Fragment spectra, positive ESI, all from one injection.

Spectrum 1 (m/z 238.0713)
84.081,52 120.081,225 [C8H10N+] 164.071,106 [C9H10NO2+] 192.066,999 [C10H10NO3+] 192.102,369
193.070,112 193.106,48 193.134,55 220.097,115 238.071,341 [precursor]
Result: Likely formula C11H11NO5 ([M+H]+, ion C11H12NO5+). Estimated probability 0.92. Retention 43 s.

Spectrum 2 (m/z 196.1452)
95.061,999 [C5H7N2+] 97.076,306 [C5H9N2+] 112.087,561 [C5H10N3+] 119.050,74 136.076,555 [C8H10NO+]
137.060,264 152.071,76 178.134,175 [C10H16N3+] 179.071,158 196.145,533 [precursor]
Result: Likely formula C10H17N3O ([M+H]+, ion C10H18N3O+). Estimated probability 0.97. Retention 43 s.

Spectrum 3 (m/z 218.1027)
60.045,151 [C2H6NO+] 71.050,102 [C4H7O+] 84.045,371 [C4H6NO+] 86.097,104 [C5H12N+] 102.055,259 [C4H8NO2+]
127.039,116 [C6H7O3+] 130.050,999 [C5H8NO3+] 132.102,195 [C6H14NO2+] 148.061,542 [C5H10NO4+] 172.134,104
Result: Likely formula C9H15NO5 ([M+H]+, ion C9H16NO5+). Estimated probability 0.93. Retention 44 s.
Candidates for C9H15NO5 [M+H]+, with the chance of each: 2-(butanoylamino)pentanedioic acid, CCCC(=O)NC(CCC(=O)O)C(=O)O, p=0.41; other, p=0.59

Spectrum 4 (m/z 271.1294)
70.066,69 [C4H8N+] 84.081,64 [C5H10N+] 116.071,270 [C5H10NO2+] 129.103,113 [C6H13N2O+] 175.087,191 [C10H11N2O+]
211.145,68 221.093,999 [C11H13N2O3+] 222.096,148 241.119,226 [C11H17N2O4+] 271.129,445 [precursor]
Result: Likely formula C12H18N2O5 ([M+H]+, ion C12H19N2O5+). Estimated probability 0.81. Retention 44 s.

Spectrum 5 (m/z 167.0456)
84.960,59 104.013,27 120.081,168 121.085,26 122.024,62 [C6H4NO2+]
140.035,999 [C6H6NO3+] 140.071,33 141.038,70 150.055,29 167.046,955 [precursor]
Result: Likely formula C7H6N2O3 ([M+H]+, ion C7H7N2O3+). Estimated probability 0.99. Retention 44 s.

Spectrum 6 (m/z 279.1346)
70.066,169 [C4H8N+] 72.081,73 [C4H10N+] 84.081,70 [C5H10N+] 86.097,87 [C5H12N+] 116.071,728 [C5H10NO2+]
136.076,999 [C8H10NO+] 137.072,205 137.079,77 261.124,75 279.134,349 [precursor]
Result: Formula C14H18N2O4, ion [M+H]+. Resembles tyrosyl-proline (c1cc(O)ccc1CC(N)C(=O)N1CCCC1C(=O)O) but not peak for peak; possibly an isomer. Retention 45 s.

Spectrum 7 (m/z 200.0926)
98.060,137 [C5H8NO+] 112.076,88 [C6H10NO+] 140.071,999 [C7H10NO2+] 154.087,253 [C8H12NO2+] 155.071,76 [C8H11O3+]
156.102,180 [C8H14NO2+] 164.071,298 [C9H10NO2+] 182.045,120 182.082,128 [C9H12NO3+] 200.093,83 [precursor]
Result: Ion formula C9H14NO4+; adduct and structure open. Estimated probability 0.99. Retention 45 s.

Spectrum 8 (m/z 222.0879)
121.029,37 134.061,999 [C8H8NO+] 135.064,92 146.064,41 160.112,29
165.055,584 [C9H9O3+] 178.123,33 204.077,413 [C10H10N3O2+] 205.081,50 222.088,882 [precursor]
Result: Ion formula C10H12N3O3+; adduct and structure open. Estimated probability 0.94. Retention 46 s.
Candidates for C10H11N3O3 [M+H]+, with the chance of each: phorbatopsin B, NC1=NC(=O)C(C(O)c2ccc(O)cc2)N1, p=0.17; CN1C(=Cc2ccc(CO)o2)C(=O)N=C1N (in silico), p=0.03; other, p=0.80

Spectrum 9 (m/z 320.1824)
72.081,308 [C4H10N+] 74.060,213 [C3H8NO+] 86.097,522 [C5H12N+] 98.060,294 [C5H8NO+] 116.071,999 [C5H10NO2+]
132.103,269 [C6H14NO2+] 143.082,772 [C6H11N2O2+] 161.092,730 [C6H13N2O3+] 189.088,793 [C7H13N2O4+] 302.172,199 [C13H24N3O5+]
Result: Likely formula C13H25N3O6 ([M+H]+, ion C13H26N3O6+). Estimated probability 0.97. Retention 46 s.
Candidates for C13H25N3O6 [M+H]+, with the chance of each: Ser-Thr-Ile, CCC(C)C(NC(=O)C(NC(=O)C(N)CO)C(C)O)C(=O)O, p=0.11; Ser-Thr-Leu, CC(C)CC(NC(=O)C(NC(=O)C(N)CO)C(C)O)C(=O)O, p=0.09; other, p=0.80

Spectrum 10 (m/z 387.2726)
70.066,592 [C4H8N+] 72.081,205 [C4H10N+] 84.045,280 [C4H6NO+] 84.081,217 [C5H10N+] 86.097,668 [C5H12N+]
129.066,225 [C5H9N2O2+] 211.156,388 [C10H19N4O+] 240.099,194 274.188,280 [C11H24N5O3+] 387.272,999 [precursor]
Result: Likely formula C17H34N6O4 ([M+H]+, ion C17H35N6O4+). Estimated probability 0.99. Retention 47 s.

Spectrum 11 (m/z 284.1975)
81.045,212 [C4H5N2+] 107.061,219 [C6H7N2+] 124.087,393 [C6H10N3+] 125.071,288 [C6H9N2O+] 140.035,197 [C6H6NO3+]
142.098,365 [C6H12N3O+] 154.050,206 [C7H8NO3+] 248.176,192 [C14H22N3O+] 266.187,999 [C14H24N3O2+] 284.197,719 [precursor]
Result: Likely formula C14H25N3O3 ([M+H]+, ion C14H26N3O3+). Estimated probability 0.87. Retention 48 s.
Candidates for C14H25N3O3 [M+H]+, with the chance of each: CCCCCC(O)CC(=O)NC(CO)Cc1cnc[nH]1 (in silico), p=0.06; O=C(CCCCCCCO)NC(CO)Cc1cnc[nH]1 (in silico), p=0.03; CCC(O)CCCCC(=O)NC(CO)Cc1cnc[nH]1 (in silico), p=0.03; other, p=0.88

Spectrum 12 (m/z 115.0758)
55.055,29 [C4H7+] 69.070,999 [C5H9+] 70.066,301 70.074,64 73.065,139 [C4H9O+]
97.065,48 [C6H9O+] 98.097,24 115.076,72 [precursor]
Result: [M+H]+ of Gamma-Caprolactone (C6H10O2); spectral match. CCC1CCC(=O)O1. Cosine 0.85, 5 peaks. Retention 49 s.

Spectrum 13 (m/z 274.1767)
72.081,379 [C4H10N+] 84.081,79 [C5H10N+] 86.097,110 [C5H12N+] 118.087,108 [C5H12NO2+] 129.103,999 [C6H13N2O+]
130.106,71 130.123,70 [C7H16NO+] 144.066,51 [C6H10NO3+] 157.098,208 [C7H13N2O2+] 161.092,74 [C6H13N2O3+]
Result: Likely formula C12H23N3O4 ([M+H]+, ion C12H24N3O4+). Estimated probability 0.97. Retention 49 s.
Candidates for C12H23N3O4 [M+H]+, with the chance of each: Gly-Val-Val, CC(C)C(NC(=O)C(NC(=O)CN)C(C)C)C(=O)O, p=0.45; Val-Gly-Val, CC(C)C(N)C(=O)NCC(=O)NC(C(=O)O)C(C)C, p=0.05; other, p=0.50

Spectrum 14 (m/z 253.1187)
60.045,574 [C2H6NO+] 120.081,759 [C8H10N+] 140.035,310 140.069,154 148.113,254
154.084,126 166.087,999 [C9H12NO2+] 175.124,133 207.113,218 [C11H15N2O2+] 253.119,208 [precursor]
Result: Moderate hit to Ser-phe, NC(CO)C(=O)NC(Cc1ccccc1)C(=O)O; C12H16N2O4 as [M+H]+. The formula is firmer than the structure. Retention 50 s.

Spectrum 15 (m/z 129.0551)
55.055,999 [C4H7+] 56.058,55 59.050,195 [C3H7O+] 83.049,437 [C5H7O+] 84.045,323
84.081,214 101.060,389 [C5H9O2+] 111.044,123 [C6H7O2+] 113.000,40 129.055,50 [precursor]
Result: Putatively adipic acid (C6H10O4, [M+H-H2O]+): O=C(O)CCCCC(=O)O. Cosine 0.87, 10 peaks. Retention 50 s.

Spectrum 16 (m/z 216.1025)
70.066,185 [C4H8N+] 72.081,166 96.045,255 [C5H6NO+] 114.038,99 121.065,999 [C8H9O+]
122.068,99 130.050,146 198.077,294 198.113,174 216.102,211 [precursor]
Result: Ion formula C13H14NO2+; adduct and structure open. Estimated probability 0.98. Retention 50 s.

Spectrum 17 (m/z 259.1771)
70.066,169 [C4H8N+] 86.097,168 [C5H12N+] 115.087,141 [C5H11N2O+] 116.071,143 [C5H10NO2+] 132.102,109
158.093,336 [C6H12N3O2+ (*C(CCCNC(=N)N)C(=O)O)] 175.119,257 [C6H15N4O2+ (*NC(CCCNC(=N)N)C(=O)O)] 200.129,200 [C10H18NO3+ (*CCCC(NC(=O)CCCC)C(=O)O)] 242.150,239 [C11H20N3O3+] 259.177,999 [precursor]
Result: [M+H]+ of Arg-C5:0 (C11H22N4O3); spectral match. C(CCNC(=N)N)C(NC(=O)CCCC)C(=O)O. Retention 50 s.

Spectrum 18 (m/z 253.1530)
60.045,434 [C2H6NO+] 120.081,510 [C8H10N+] 140.035,154 140.069,198 [C5H11NNaO2+] 148.113,141 [C10H14N+]
154.084,151 [C6H13NNaO2+] 166.087,697 [C9H12NO2+] 175.124,80 [C11H15N2+] 207.113,195 253.153,999 [precursor]
Result: Likely formula C11H22N2O3 ([M+Na]+, ion C11H22N2NaO3+). Likely class: Carboxylic acids and derivatives. Estimated probability 0.97. Retention 50 s.
Candidates for C11H22N2O3 [M+Na]+, with the chance of each: ValylIsoleucine, CCC(C)C(NC(=O)C(N)C(C)C)C(=O)O, p=0.05; Valylleucine, CC(C)CC(NC(=O)C(N)C(C)C)C(=O)O, p=0.04; H-Ile-Val-OH, CCC(C)C(N)C(=O)NC(C(=O)O)C(C)C, p=0.03; Leucylvaline, CC(C)CC(N)C(=O)NC(C(=O)O)C(C)C, p=0.03; other, p=0.85

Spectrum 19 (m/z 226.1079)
55.055,134 [C4H7+] 82.065,26 [C5H8N+] 83.049,43 [C5H7O+] 101.060,214 [C5H9O2+] 126.055,506 [C6H8NO2+]
127.059,37 180.066,28 [C9H10NO3+] 203.024,30 208.097,28 [C11H14NO3+] 226.108,999 [precursor]
Result: Likely formula C11H15NO4 ([M+H]+, ion C11H16NO4+). Estimated probability 0.93. Retention 51 s.
Candidates for C11H15NO4 [M+H]+, with the chance of each: 5-(3-hydroxy-2-methyl-4-oxo-1-pyridinyl)pentanoic acid, Cc1c(O)c(=O)ccn1CCCCC(=O)O, p=0.17; Cc1cc(O)cc(=O)n1CCCCC(=O)O (in silico), p=0.06; other, p=0.77

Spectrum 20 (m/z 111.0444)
55.018,77 [C3H3O+] 55.055,943 [C4H7+] 56.058,48 69.034,62 [C4H5O+] 77.999,59
83.049,999 [C5H7O+] 84.053,60 87.004,195 88.005,48 111.044,88 [precursor]
Result: Likely formula C6H6O2 ([M+H]+, ion C6H7O2+). Estimated probability 0.90. Retention 51 s.
Candidates for C6H6O2 [M+H]+, with the chance of each: 2-Furanacetaldehyde, O=CCc1ccco1, p=0.21; Hydroquinone, Oc1ccc(O)cc1, p=0.05; Resorcinol, Oc1cccc(O)c1, p=0.04; 2-(furan-3-yl)acetaldehyde, O=CCc1ccoc1, p=0.03; other, p=0.67

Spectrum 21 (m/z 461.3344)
55.055,43 [C4H7+] 72.081,999 [C4H10N+] 73.085,45 86.097,787 [C5H12N+] 87.100,45
118.087,27 132.102,104 [C6H14NO2+] 185.166,99 [C10H21N2O+] 231.171,818 [C11H23N2O3+] 232.174,102
Result: Ion formula C22H45N4O6+; adduct and structure open. Estimated probability 0.98. Retention 51 s.

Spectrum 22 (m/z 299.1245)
70.066,544 [C4H8N+] 86.097,337 [C5H12N+] 178.087,274 [C10H12NO2+] 187.108,711 [C8H15N2O3+] 194.082,471 [C10H12NO3+]
221.092,415 [C11H13N2O3+] 222.077,999 [C11H12NO4+] 239.103,296 [C11H15N2O4+] 246.077,419 [C13H12NO4+] 264.087,786 [C13H14NO5+]
Result: Ion formula probably C13H19N2O6+. Estimated probability 0.74. Retention 52 s.
Candidates for C13H15NO6 [M+NH4]+, with the chance of each: O=C(O)CCc1cc(O)c2n(c1=O)C(C(=O)O)CCC2, p=0.16; other, p=0.84

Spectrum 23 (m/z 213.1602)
70.066,780 [C4H8N+] 72.081,697 [C4H10N+] 86.097,999 [C5H12N+] 88.076,342 [C4H10NO+] 156.012,233
168.066,455 168.102,350 [C9H14NO2+] 168.139,684 [C10H18NO+] 173.038,326 196.098,683
Result: Ion formula C11H21N2O2+; adduct and structure open. Possibly formed in the source. Estimated probability 0.95. Retention 53 s.

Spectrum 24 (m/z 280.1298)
87.056,476 [C3H7N2O+] 91.054,178 [C7H7+ benzyl/tropylium] 120.081,616 [C8H10N+ phenylalanine immonium] 137.072,147 166.087,356 [C9H12NO2+ (*NC(Cc1ccccc1)C(=O)O)]
175.087,667 [C10H11N2O+] 200.071,999 [C12H10NO2+] 221.093,467 [C11H13N2O3+ (*C(N)C(=O)NC(Cc1ccccc1)C(=O)O)] 246.077,603 263.103,269 [C13H15N2O4+]
Result: Level 2: asparaginyl-phenylalanine | C13H17N3O4 | [M+H]+ | NC(=O)CC(N)C(=O)NC(Cc1ccccc1)C(=O)O. Retention 53 s.

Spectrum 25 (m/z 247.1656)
56.050,93 [C3H6N+] 70.066,79 [C4H8N+] 72.081,64 [C4H10N+] 74.060,65 [C3H8NO+] 86.097,999 [C5H12N+]
104.053,132 116.071,300 [C5H10NO2+] 134.082,495 [C5H12NO3+] 156.102,62 [C8H14NO2+] 230.104,129
Result: Ion formula C11H23N2O4+; adduct and structure open. Estimated probability 1.00. Retention 54 s.

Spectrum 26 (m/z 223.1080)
120.081,999 [C8H10N+ phenylalanine immonium] 121.085,83 131.050,23 [C9H7O+] 134.060,28 149.060,23 [C9H9O2+ (*C(Cc1ccccc1)C(=O)O)]
165.055,52 [C9H9O3+] 166.087,547 [C9H12NO2+ (*NC(Cc1ccccc1)C(=O)O)] 167.090,62 177.103,199 [C10H13N2O+] 223.108,54 [precursor]
Result: [M+H]+, C11H14N2O3, NCC(=O)NC(Cc1ccccc1)C(=O)O, Glycyl-L-phenylalanine [level 2]. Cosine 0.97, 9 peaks. Retention 55 s.

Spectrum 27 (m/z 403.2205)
70.066,221 [C4H8N+] 72.081,557 [C4H10N+] 84.045,133 [C4H6NO+] 86.097,999 [C5H12N+] 90.055,142 [C3H8NO2+]
102.055,232 [C4H8NO2+] 157.134,358 [C8H17N2O+] 173.093,302 [C7H13N2O3+] 201.088,512 [C8H13N2O4+] 215.103,131 [C9H15N2O4+]
Result: Likely formula C17H30N4O7 ([M+H]+, ion C17H31N4O7+). Estimated probability 0.95. Retention 55 s.

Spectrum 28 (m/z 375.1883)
84.045,388 [C4H6NO+] 86.097,999 [C5H12N+] 87.056,325 [C3H7N2O+] 102.055,610 [C4H8NO2+] 132.102,623 [C6H14NO2+]
181.061,374 [C8H9N2O3+] 199.072,315 [C8H11N2O4+] 216.098,508 [C8H14N3O4+] 226.083,397 [C9H12N3O4+] 244.093,431 [C9H14N3O5+]
Result: Likely formula C15H26N4O7 ([M+H]+, ion C15H27N4O7+). Estimated probability 0.99. Retention 56 s.
Candidates for C15H26N4O7 [M+H]+, with the chance of each: Asn-Glu-Ile, CCC(C)C(NC(=O)C(CCC(=O)O)NC(=O)C(N)CC(N)=O)C(=O)O, p=0.09; Asn-Glu-Leu, CC(C)CC(NC(=O)C(CCC(=O)O)NC(=O)C(N)CC(N)=O)C(=O)O, p=0.06; other, p=0.85

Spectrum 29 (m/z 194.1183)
70.066,352 [C4H8N+] 112.087,234 124.040,126 [C6H6NO2+] 135.045,198 [C8H7O2+] 149.060,258 [C9H9O2+]
150.092,115 [C9H12NO+] 170.914,207 177.055,129 188.925,221 194.118,999 [precursor]
Result: Ion formula C11H16NO2+; adduct and structure open. Estimated probability 0.92. Retention 57 s.

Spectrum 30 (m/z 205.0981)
118.065,86 [C8H8N+] 132.081,49 [C9H10N+] 144.081,127 [C10H10N+] 146.061,805 [C9H8NO+] 147.064,90
159.092,81 [C10H11N2+] 170.060,38 [C11H8NO+] 188.071,999 [C11H10NO2+] 189.075,131 205.098,24 [precursor]
Result: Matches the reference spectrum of Tryptophan. Formula C11H12N2O2, ion [M+H]+, structure NC(Cc1c[nH]c2ccccc12)C(=O)O. The isomer O=C(O)CNCc1c[nH]c2ccccc12 fits about as well. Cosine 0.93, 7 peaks. Retention 58 s.

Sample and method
Organism: Homo sapiens
Mass spectrometer: Q Exactive
Material form: lyophilized
Method: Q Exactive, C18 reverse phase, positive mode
Material: feces
Extract: methanol-water (1:1)
Treatment: omnivore diet
Data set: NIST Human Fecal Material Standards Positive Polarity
